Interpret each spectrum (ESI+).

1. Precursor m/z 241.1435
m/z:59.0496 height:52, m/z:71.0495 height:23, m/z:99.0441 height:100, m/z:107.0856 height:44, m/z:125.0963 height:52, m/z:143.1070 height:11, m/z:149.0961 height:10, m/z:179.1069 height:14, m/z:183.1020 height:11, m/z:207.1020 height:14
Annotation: Ion C13H21O4+, likely [M+H]+ of C13H20O4; structure open. (p = 0.84). Eluted at 2.8 min.
Candidates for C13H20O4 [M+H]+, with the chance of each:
- 6,6-dimethylundecane-2,5,7,10-tetrone, CC(=O)CCC(=O)C(C)(C)C(=O)CCC(C)=O (in silico) 13%
- tridecane-2,5,9,12-tetrone, CC(=O)CCC(=O)CCCC(=O)CCC(C)=O 8%
- CC12CCC3(OO1)C(C)(C)CCC(=O)C3(C)O2 3%
- none of these 76%
Peaks:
- 207.1020 C12H15O3+ loss of CH6O
- 183.1020 C10H15O3+ loss of C3H6O
- 179.1069 C11H15O2+ loss of C2H6O2
- 149.0961 C10H13O+ loss of C3H8O3
- 143.1070 C8H15O2+ loss of C5H6O2
- 125.0963 C8H13O+ loss of C5H8O3
- 107.0856 C8H11+ loss of C5H10O4
- 99.0441 C5H7O2+ loss of C8H14O2
- 71.0495 C4H7O+ loss of C9H14O3
- 59.0496 C3H7O+ loss of C10H14O3

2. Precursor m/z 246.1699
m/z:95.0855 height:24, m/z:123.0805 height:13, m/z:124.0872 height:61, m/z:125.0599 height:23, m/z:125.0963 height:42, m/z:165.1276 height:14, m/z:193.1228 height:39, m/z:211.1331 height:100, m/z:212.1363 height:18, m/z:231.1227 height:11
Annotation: Ion C12H24NO4+, likely [M+NH4]+ of C12H20O4; structure open. (p = 0.98). Eluted at 2.8 min.
Peaks:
- 211.1331 C12H19O3+ loss of H2O + NH3
- 193.1228 C12H17O2+ loss of 2 H2O + NH3
- 165.1276 C11H17O+ loss of CH7NO3
- 125.0963 C8H13O+ loss of C4H11NO3
- 125.0599 C7H9O2+ loss of C5H15NO2
- 123.0805 C8H11O+ loss of C4H13NO3
- 95.0855 C7H11+ loss of C5H13NO4

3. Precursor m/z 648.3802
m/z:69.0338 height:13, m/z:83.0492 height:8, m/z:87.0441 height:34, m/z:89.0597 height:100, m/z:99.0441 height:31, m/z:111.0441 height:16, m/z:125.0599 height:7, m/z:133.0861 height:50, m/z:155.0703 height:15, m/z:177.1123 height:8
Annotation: Ion C28H58NO15+, likely [M+NH4]+ of C28H54O15; structure open. (p = 0.96). Eluted at 2.8 min.
Candidates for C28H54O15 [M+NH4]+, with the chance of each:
- OCCOCCOCCOCCOCCOCCOC1COC2C(OCCOCCOCCOCCOCCO)COC12 (in silico) 14%
- none of these 86%
Peaks:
- 177.1123 C8H17O4+
- 155.0703 C8H11O3+
- 133.0861 C6H13O3+
- 125.0599 C7H9O2+
- 111.0441 C6H7O2+
- 99.0441 C5H7O2+
- 89.0597 C4H9O2+
- 87.0441 C4H7O2+
- 83.0492 C5H7O+
- 69.0338 C4H5O+

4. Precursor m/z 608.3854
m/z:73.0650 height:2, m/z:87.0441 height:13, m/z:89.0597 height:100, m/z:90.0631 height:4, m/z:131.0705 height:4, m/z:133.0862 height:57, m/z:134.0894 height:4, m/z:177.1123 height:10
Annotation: Tentative: HO-PEG13-OH (C26H54O14, [M+NH4]+), OCCOCCOCCOCCOCCOCCOCCOCCOCCOCCOCCOCCOCCO, or a close isomer. Eluted at 2.8 min.
Peaks:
- 177.1123 C8H17O4+
- 133.0862 C6H13O3+
- 89.0597 C4H9O2+
- 87.0441 C4H7O2+
- 73.0650 C4H9O+

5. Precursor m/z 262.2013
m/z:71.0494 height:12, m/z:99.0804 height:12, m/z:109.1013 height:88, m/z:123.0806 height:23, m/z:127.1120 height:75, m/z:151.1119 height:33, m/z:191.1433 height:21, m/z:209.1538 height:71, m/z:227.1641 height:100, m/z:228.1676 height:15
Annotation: Ion C13H28NO4+, likely [M+NH4]+ of C13H24O4; structure open. (p = 0.99). Eluted at 2.8 min.
Candidates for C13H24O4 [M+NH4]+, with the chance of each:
- CC(=O)CCC(O)C1(C)CCC(C(C)(C)O)O1 11%
- none of these 89%
Peaks:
- 227.1641 C13H23O3+ loss of H2O + NH3
- 209.1538 C13H21O2+ loss of 2 H2O + NH3
- 191.1433 C13H19O+ loss of H9NO3
- 151.1119 C10H15O+ loss of C3H13NO3
- 127.1120 C8H15O+ loss of C5H13NO3
- 123.0806 C8H11O+ loss of C5H17NO3
- 109.1013 C8H13+ loss of C5H15NO4
- 99.0804 C6H11O+ loss of C7H17NO3
- 71.0494 C4H7O+ loss of C9H21NO3

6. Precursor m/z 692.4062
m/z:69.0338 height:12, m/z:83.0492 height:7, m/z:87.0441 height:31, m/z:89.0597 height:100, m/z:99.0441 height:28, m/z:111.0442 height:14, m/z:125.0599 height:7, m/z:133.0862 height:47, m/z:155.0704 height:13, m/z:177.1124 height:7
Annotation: Ion C30H62NO16+, likely [M+NH4]+ of C30H58O16; structure open. (p = 0.97). Eluted at 2.8 min.
Peaks:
- 177.1124 C8H17O4+
- 155.0704 C8H11O3+
- 133.0862 C6H13O3+
- 125.0599 C7H9O2+
- 111.0442 C6H7O2+
- 99.0441 C5H7O2+
- 89.0597 C4H9O2+
- 87.0441 C4H7O2+
- 83.0492 C5H7O+
- 69.0338 C4H5O+

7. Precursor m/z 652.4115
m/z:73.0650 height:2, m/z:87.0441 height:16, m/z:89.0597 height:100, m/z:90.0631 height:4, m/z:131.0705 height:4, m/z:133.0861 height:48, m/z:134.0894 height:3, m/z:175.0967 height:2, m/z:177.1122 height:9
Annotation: Tentative: HO-PEG14-OH (C28H58O15, [M+NH4]+), OCCOCCOCCOCCOCCOCCOCCOCCOCCOCCOCCOCCOCCOCCO, or a close isomer. Eluted at 2.9 min.
Peaks:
- 177.1122 C8H17O4+
- 175.0967 C8H15O4+
- 133.0861 C6H13O3+
- 131.0705 C6H11O3+
- 89.0597 C4H9O2+
- 87.0441 C4H7O2+
- 73.0650 C4H9O+

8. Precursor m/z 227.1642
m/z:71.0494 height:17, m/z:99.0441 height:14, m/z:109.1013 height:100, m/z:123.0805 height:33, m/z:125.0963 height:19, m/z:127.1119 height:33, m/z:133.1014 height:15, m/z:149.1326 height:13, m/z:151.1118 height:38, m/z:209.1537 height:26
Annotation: Ion formula C13H23O3+; adduct and structure open. (p = 1.00). Eluted at 2.9 min.
Peaks:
- 209.1537 C13H21O2+ loss of H2O
- 151.1118 C10H15O+ loss of C3H8O2
- 149.1326 C11H17+ loss of C2H6O3
- 133.1014 C10H13+ loss of C3H10O3
- 127.1119 C8H15O+ loss of C5H8O2
- 125.0963 C8H13O+ loss of C5H10O2
- 123.0805 C8H11O+ loss of C5H12O2
- 109.1013 C8H13+ loss of C5H10O3
- 99.0441 C5H7O2+ loss of C8H16O
- 71.0494 C4H7O+ loss of C9H16O2

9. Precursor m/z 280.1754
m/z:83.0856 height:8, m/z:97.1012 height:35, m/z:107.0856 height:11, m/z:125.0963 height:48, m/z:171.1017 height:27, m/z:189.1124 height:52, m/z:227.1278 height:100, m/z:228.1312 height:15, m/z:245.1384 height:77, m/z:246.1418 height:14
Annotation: Ion C12H26NO6+, likely [M+NH4]+ of C12H22O6; structure open. (p = 1.00). Eluted at 2.9 min.
Peaks:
- 245.1384 C12H21O5+ loss of H2O + NH3
- 227.1278 C12H19O4+ loss of 2 H2O + NH3
- 189.1124 C9H17O4+ loss of C3H9NO2
- 171.1017 C9H15O3+ loss of C3H11NO3
- 125.0963 C8H13O+ loss of C4H13NO5
- 107.0856 C8H11+ loss of C4H15NO6
- 97.1012 C7H13+ loss of C5H13NO6
- 83.0856 C6H11+ loss of C6H15NO6

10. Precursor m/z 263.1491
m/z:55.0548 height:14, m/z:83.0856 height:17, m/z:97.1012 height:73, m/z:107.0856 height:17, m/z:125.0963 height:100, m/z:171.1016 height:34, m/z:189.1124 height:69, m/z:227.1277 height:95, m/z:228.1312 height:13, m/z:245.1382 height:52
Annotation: [M+H]+ of C12H22O6. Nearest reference: MG 9:1;O2; the fit is partial. The places of the oxygens and of any double bond are not determined. Compound class: monoacylglycerol. Eluted at 3.0 min.
Peaks:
- 245.1382 C12H21O5+ loss of H2O
- 227.1277 C12H19O4+ loss of 2 H2O
- 189.1124 C9H17O4+ loss of C3H6O2
- 171.1016 C9H15O3+ loss of C3H8O3
- 125.0963 C8H13O+ loss of C4H10O5
- 107.0856 C8H11+ loss of C4H12O6
- 97.1012 C7H13+ loss of C5H10O6
- 83.0856 C6H11+ loss of C6H12O6
- 55.0548 C4H7+

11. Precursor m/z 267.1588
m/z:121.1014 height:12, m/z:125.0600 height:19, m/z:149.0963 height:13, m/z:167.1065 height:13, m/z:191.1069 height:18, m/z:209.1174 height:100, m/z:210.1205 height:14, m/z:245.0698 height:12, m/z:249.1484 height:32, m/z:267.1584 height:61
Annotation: Ion formula C15H23O4+; adduct and structure open. (p = 1.00). Eluted at 3.0 min.
Peaks:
- 267.1584 C15H23O4+ (precursor)
- 249.1484 C15H21O3+ loss of H2O
- 209.1174 C12H17O3+ loss of C3H6O
- 191.1069 C12H15O2+ loss of C3H8O2
- 167.1065 C10H15O2+ loss of C5H8O2
- 149.0963 C10H13O+ loss of C5H10O3
- 125.0600 C7H9O2+ loss of C8H14O2
- 121.1014 C9H13+ loss of C6H10O4

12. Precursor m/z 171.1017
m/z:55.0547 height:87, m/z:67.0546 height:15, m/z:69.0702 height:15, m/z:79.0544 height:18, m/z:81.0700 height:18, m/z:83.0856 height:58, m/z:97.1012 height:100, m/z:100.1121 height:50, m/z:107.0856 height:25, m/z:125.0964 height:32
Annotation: Ion C9H15O3+, likely [M+H]+ of C9H14O3; structure open. (p = 0.76). Eluted at 3.0 min.
Peaks:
- 125.0964 C8H13O+ loss of CH2O2
- 107.0856 C8H11+ loss of CH2O2 + H2O
- 97.1012 C7H13+ loss of C2H2O3
- 83.0856 C6H11+ loss of C3H4O3
- 81.0700 C6H9+ loss of C3H6O3
- 79.0544 C6H7+ loss of C3H8O3
- 69.0702 C5H9+ loss of C4H6O3
- 67.0546 C5H7+ loss of C4H8O3
- 55.0547 C4H7+ loss of C5H8O3

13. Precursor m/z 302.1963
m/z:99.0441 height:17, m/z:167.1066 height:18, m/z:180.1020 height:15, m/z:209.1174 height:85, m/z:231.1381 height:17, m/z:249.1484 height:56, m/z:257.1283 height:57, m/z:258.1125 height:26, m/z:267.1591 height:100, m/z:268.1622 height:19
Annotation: Ion C15H28NO5+, likely [M+NH4]+ of C15H24O5; structure open. (p = 0.97). Eluted at 3.1 min.
Peaks:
- 267.1591 C15H23O4+ loss of H2O + NH3
- 249.1484 C15H21O3+ loss of 2 H2O + NH3
- 231.1381 C15H19O2+ loss of H9NO3
- 209.1174 C12H17O3+ loss of C3H11NO2
- 167.1066 C10H15O2+ loss of C5H13NO3
- 99.0441 C5H7O2+

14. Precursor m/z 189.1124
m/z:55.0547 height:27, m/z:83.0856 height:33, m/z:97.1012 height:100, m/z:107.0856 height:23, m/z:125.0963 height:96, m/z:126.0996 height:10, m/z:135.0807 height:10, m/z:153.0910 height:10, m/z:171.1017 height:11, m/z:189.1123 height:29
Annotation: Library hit: Azelaic acid; C9H16O4; [M+H]+; O=C(O)CCCCCCCC(=O)O. Shorthand FA 9:1;O2. Isomers are not excluded. Belongs to Fatty Acyls. Eluted at 3.1 min.
Peaks:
- 189.1123 C9H17O4+ (precursor)
- 171.1017 C9H15O3+ loss of H2O
- 153.0910 C9H13O2+ loss of 2 H2O
- 135.0807 C9H11O+ loss of 3 H2O
- 125.0963 C8H13O+ loss of CH2O2 + H2O
- 107.0856 C8H11+ loss of CH6O4
- 97.1012 C7H13+ loss of C2H4O4
- 83.0856 C6H11+ loss of C3H6O4
- 55.0547 C4H7+ loss of C5H10O4

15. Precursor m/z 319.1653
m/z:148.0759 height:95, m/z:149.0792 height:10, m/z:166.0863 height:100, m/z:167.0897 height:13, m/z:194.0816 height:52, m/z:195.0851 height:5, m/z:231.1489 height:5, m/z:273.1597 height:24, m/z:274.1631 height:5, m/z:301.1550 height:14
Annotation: Ion C17H23N2O4+, likely [M+H]+ of C17H22N2O4; structure open. (p = 0.96). Eluted at 3.2 min.
Peaks:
- 301.1550 C17H21N2O3+ loss of H2O
- 273.1597 C16H21N2O2+ loss of CH2O2
- 231.1489 C14H19N2O+ loss of C3H4O3
- 194.0816 C10H12NO3+ loss of C7H11NO
- 166.0863 C9H12NO2+ loss of C8H11NO2
- 148.0759 C9H10NO+ loss of C8H13NO3

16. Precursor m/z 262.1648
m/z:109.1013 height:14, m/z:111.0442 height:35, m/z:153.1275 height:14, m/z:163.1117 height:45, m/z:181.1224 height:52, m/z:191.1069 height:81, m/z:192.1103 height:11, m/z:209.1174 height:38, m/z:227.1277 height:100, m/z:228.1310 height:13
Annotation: Ion C12H24NO5+, likely [M+NH4]+ of C12H20O5; structure open. (p = 0.99). Eluted at 3.2 min.
Candidates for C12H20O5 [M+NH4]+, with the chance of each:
- 4-Oxododecanedioic acid, O=C(O)CCCCCCCC(=O)CCC(=O)O 30%
- 6-Oxododecanedioic acid, O=C(O)CCCCCC(=O)CCCCC(=O)O 4%
- none of these 66%
Peaks:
- 227.1277 C12H19O4+ loss of H2O + NH3
- 209.1174 C12H17O3+ loss of 2 H2O + NH3
- 191.1069 C12H15O2+ loss of H9NO3
- 181.1224 C11H17O2+ loss of CH7NO3
- 163.1117 C11H15O+ loss of CH9NO4
- 153.1275 C10H17O+ loss of C2H7NO4
- 111.0442 C6H7O2+ loss of C6H17NO3
- 109.1013 C8H13+ loss of C4H11NO5

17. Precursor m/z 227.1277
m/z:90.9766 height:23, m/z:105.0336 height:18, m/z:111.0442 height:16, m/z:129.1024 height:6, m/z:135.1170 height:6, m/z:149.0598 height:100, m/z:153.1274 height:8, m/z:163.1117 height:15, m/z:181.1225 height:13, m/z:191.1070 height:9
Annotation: Ion formula C12H19O4+; adduct and structure open. May be an in-source fragment. (p = 1.00). Eluted at 3.3 min.
Peaks:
- 191.1070 C12H15O2+ loss of 2 H2O
- 181.1225 C11H17O2+ loss of CH2O2
- 163.1117 C11H15O+ loss of CH2O2 + H2O
- 153.1274 C10H17O+ loss of C2H2O3
- 149.0598 C9H9O2+ loss of C3H10O2
- 135.1170 C10H15+ loss of C2H4O4
- 111.0442 C6H7O2+ loss of C6H12O2
- 105.0336 C7H5O+ loss of C5H14O3

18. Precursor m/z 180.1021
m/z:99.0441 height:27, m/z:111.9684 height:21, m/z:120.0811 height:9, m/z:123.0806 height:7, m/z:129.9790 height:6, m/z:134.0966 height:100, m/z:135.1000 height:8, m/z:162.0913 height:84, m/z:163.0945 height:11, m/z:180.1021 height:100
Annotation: Ion C10H14NO2+, likely [M+H]+ of C10H13NO2; structure open. (p = 0.84). Eluted at 3.3 min.
Peaks:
- 180.1021 C10H14NO2+ (precursor)
- 162.0913 C10H12NO+ loss of H2O
- 134.0966 C9H12N+ loss of CH2O2
- 123.0806 C8H11O+ loss of C2H3NO
- 120.0811 C8H10N+ loss of C2H4O2
- 99.0441 C5H7O2+ loss of C5H7N

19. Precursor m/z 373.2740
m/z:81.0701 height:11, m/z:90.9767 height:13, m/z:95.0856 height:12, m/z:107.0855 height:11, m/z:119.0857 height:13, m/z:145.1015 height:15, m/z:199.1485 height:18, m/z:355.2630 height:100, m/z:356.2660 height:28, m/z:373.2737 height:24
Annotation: Ion formula C24H37O3+; adduct and structure open. Likely class: Steroids and steroid derivatives. (p = 0.98). Eluted at 3.3 min.
Peaks:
- 373.2737 C24H37O3+ (precursor)
- 355.2630 C24H35O2+ loss of H2O
- 199.1485 C15H19+ loss of C9H18O3
- 145.1015 C11H13+
- 119.0857 C9H11+
- 107.0855 C8H11+
- 95.0856 C7H11+
- 81.0701 C6H9+

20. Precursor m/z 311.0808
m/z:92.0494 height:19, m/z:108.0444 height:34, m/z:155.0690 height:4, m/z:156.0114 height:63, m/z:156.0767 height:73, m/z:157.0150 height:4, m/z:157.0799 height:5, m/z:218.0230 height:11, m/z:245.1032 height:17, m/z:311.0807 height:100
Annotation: Sulfadimethoxine, C12H14N4O4S, [M+H]+, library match (level 2). SMILES COc1cc(NS(=O)(=O)c2ccc(N)cc2)nc(OC)n1 The isomer Sulfadoxine (COc1ncnc(NS(=O)(=O)c2ccc(N)cc2)c1OC) fits about as well. (Benzenoids > Benzene and substituted derivatives). Eluted at 3.4 min.
Peaks:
- 311.0807 C12H15N4O4S+ (precursor)
- 245.1032 C12H13N4O2+ loss of H2O2S
- 218.0230 C6H8N3O4S+ loss of C6H7N
- 156.0767 C6H10N3O2+ loss of C6H5NO2S
- 156.0114 C6H6NO2S+ loss of C6H9N3O2
- 108.0444 C6H6NO+
- 92.0494 C6H6N+

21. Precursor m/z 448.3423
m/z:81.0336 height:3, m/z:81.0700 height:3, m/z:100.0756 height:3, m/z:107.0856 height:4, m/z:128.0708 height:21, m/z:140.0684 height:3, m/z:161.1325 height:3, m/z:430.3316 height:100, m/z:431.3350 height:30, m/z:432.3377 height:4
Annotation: Ion formula C27H46NO4+; adduct and structure open. Likely class: Steroids and steroid derivatives. (p = 1.00). Eluted at 3.4 min.
Peaks:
- 430.3316 C27H44NO3+ loss of H2O
- 128.0708 C6H10NO2+

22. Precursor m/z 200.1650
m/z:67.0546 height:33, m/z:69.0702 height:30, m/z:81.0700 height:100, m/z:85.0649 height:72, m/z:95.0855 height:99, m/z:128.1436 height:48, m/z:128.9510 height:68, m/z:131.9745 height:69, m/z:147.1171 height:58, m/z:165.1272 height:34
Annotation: Ion formula C11H22NO2+; adduct and structure open. (p = 0.96). Eluted at 3.4 min.
Peaks:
- 165.1272 C11H17O+ loss of H2O + NH3
- 147.1171 C11H15+ loss of 2 H2O + NH3
- 95.0855 C7H11+ loss of C4H11NO2
- 85.0649 C5H9O+ loss of C6H13NO
- 81.0700 C6H9+ loss of C5H13NO2
- 69.0702 C5H9+ loss of C6H13NO2
- 67.0546 C5H7+ loss of C6H15NO2

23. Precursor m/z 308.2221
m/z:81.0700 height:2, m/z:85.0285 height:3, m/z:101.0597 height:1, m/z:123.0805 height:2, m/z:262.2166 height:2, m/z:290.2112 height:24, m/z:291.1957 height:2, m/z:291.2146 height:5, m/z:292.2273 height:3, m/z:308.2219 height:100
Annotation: Ion formula C18H30NO3+; adduct and structure open. (p = 0.99). Eluted at 3.5 min.
Peaks:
- 308.2219 C18H30NO3+ (precursor)
- 291.1957 C18H27O3+ loss of NH3
- 290.2112 C18H28NO2+ loss of H2O
- 262.2166 C17H28NO+ loss of CH2O2
- 123.0805 C8H11O+ loss of C10H19NO2
- 101.0597 C5H9O2+
- 85.0285 C4H5O2+
- 81.0700 C6H9+

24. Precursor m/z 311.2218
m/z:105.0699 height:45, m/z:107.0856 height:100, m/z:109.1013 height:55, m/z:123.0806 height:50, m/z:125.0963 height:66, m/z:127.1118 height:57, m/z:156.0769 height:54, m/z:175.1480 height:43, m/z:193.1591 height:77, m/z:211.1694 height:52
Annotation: Ion formula C18H31O4+; adduct and structure open. (p = 1.00). Eluted at 3.5 min.
Peaks:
- 211.1694 C13H23O2+ loss of C5H8O2
- 193.1591 C13H21O+ loss of C5H10O3
- 175.1480 C13H19+ loss of C5H12O4
- 127.1118 C8H15O+ loss of C10H16O3
- 125.0963 C8H13O+ loss of C10H18O3
- 123.0806 C8H11O+ loss of C10H20O3
- 109.1013 C8H13+
- 107.0856 C8H11+
- 105.0699 C8H9+

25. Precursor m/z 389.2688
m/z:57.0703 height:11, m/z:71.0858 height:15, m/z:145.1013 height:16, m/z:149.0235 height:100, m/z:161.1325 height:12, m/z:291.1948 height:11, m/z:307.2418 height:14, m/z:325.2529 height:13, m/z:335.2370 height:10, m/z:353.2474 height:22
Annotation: Ion formula C24H37O4+; adduct and structure open. Likely class: Steroids and steroid derivatives. (p = 1.00). Eluted at 3.5 min.
Peaks:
- 353.2474 C24H33O2+ loss of 2 H2O
- 335.2370 C24H31O+ loss of 3 H2O
- 325.2529 C23H33O+ loss of CH2O2 + H2O
- 307.2418 C23H31+ loss of CH6O4
- 291.1948 C18H27O3+ loss of C6H10O
- 161.1325 C12H17+
- 149.0235 C8H5O3+
- 145.1013 C11H13+
- 71.0858 C5H11+
- 57.0703 C4H9+

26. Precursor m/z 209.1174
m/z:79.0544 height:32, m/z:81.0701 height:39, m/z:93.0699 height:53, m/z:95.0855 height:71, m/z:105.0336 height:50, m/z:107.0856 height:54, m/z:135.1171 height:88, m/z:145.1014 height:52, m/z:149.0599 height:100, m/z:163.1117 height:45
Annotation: Ion C12H17O3+, likely [M+H]+ of C12H16O3; structure open. (p = 0.97). Eluted at 3.6 min.
Peaks:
- 163.1117 C11H15O+ loss of CH2O2
- 149.0599 C9H9O2+ loss of C3H8O
- 145.1014 C11H13+ loss of CH2O2 + H2O
- 135.1171 C10H15+ loss of C2H2O3
- 107.0856 C8H11+ loss of C4H6O3
- 105.0336 C7H5O+ loss of C5H12O2
- 95.0855 C7H11+ loss of C5H6O3
- 93.0699 C7H9+ loss of C5H8O3
- 81.0701 C6H9+ loss of C6H8O3
- 79.0544 C6H7+ loss of C6H10O3

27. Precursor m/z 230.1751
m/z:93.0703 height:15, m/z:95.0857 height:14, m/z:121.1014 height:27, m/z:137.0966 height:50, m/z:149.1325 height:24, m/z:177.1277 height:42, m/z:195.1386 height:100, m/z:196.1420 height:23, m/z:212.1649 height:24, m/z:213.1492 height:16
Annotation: Ion formula C12H24NO3+; adduct and structure open. (p = 1.00). Eluted at 3.6 min.
Peaks:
- 213.1492 C12H21O3+ loss of NH3
- 212.1649 C12H22NO2+ loss of H2O
- 195.1386 C12H19O2+ loss of H2O + NH3
- 177.1277 C12H17O+ loss of 2 H2O + NH3
- 149.1325 C11H17+ loss of CH7NO3
- 137.0966 C9H13O+ loss of C3H11NO2
- 121.1014 C9H13+ loss of C3H11NO3
- 95.0857 C7H11+ loss of C5H13NO3
- 93.0703 C7H9+ loss of C5H15NO3

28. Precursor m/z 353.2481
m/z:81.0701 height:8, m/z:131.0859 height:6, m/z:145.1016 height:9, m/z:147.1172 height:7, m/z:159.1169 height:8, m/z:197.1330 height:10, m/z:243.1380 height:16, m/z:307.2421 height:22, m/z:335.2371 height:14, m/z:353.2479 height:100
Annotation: Ion formula C24H33O2+; adduct and structure open. Likely class: Steroids and steroid derivatives. (p = 1.00). Eluted at 3.7 min.
Peaks:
- 353.2479 C24H33O2+ (precursor)
- 335.2371 C24H31O+ loss of H2O
- 307.2421 C23H31+ loss of CH2O2
- 243.1380 C16H19O2+ loss of C8H14
- 197.1330 C15H17+ loss of C9H16O2
- 159.1169 C12H15+ loss of C12H18O2
- 147.1172 C11H15+
- 145.1016 C11H13+
- 131.0859 C10H11+
- 81.0701 C6H9+

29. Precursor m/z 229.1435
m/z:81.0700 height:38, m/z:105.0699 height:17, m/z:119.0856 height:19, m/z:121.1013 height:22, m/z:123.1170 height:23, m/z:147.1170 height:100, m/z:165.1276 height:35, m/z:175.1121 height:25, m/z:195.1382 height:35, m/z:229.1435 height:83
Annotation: [M+H]+ of C12H20O4. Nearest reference: FA 12:2;O2; the fit is partial. Class: fatty acid. Eluted at 3.7 min.
Peaks:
- 229.1435 C12H21O4+ (precursor)
- 175.1121 C12H15O+ loss of 3 H2O
- 165.1276 C11H17O+ loss of CH2O2 + H2O
- 147.1170 C11H15+ loss of CH6O4
- 123.1170 C9H15+ loss of C3H6O4
- 121.1013 C9H13+ loss of C3H8O4
- 119.0856 C9H11+ loss of C3H10O4
- 105.0699 C8H9+ loss of C4H12O4
- 81.0700 C6H9+ loss of C6H12O4

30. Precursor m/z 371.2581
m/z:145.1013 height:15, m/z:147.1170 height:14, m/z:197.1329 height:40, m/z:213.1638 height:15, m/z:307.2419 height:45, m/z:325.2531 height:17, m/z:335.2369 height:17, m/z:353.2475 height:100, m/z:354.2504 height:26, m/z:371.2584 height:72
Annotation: Ion formula C24H35O3+; adduct and structure open. Likely class: Steroids and steroid derivatives. (p = 1.00). Eluted at 3.7 min.
Peaks:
- 371.2584 C24H35O3+ (precursor)
- 353.2475 C24H33O2+ loss of H2O
- 335.2369 C24H31O+ loss of 2 H2O
- 325.2531 C23H33O+ loss of CH2O2
- 307.2419 C23H31+ loss of CH2O2 + H2O
- 213.1638 C16H21+ loss of C8H14O3
- 197.1329 C15H17+ loss of C9H18O3
- 147.1170 C11H15+
- 145.1013 C11H13+

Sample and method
Sample origin: Homo sapiens
MS platform: Q Exactive
Study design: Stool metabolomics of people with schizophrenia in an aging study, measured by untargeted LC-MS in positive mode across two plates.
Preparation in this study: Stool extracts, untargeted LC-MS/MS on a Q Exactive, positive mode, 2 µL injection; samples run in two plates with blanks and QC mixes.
This injection: material: stool; method: positive mode, Q Exactive; clinical group: schizophrenia
Dataset: Schizophrenia and aging study
Tags: Metabolomics, Stool, LC/MS
Repository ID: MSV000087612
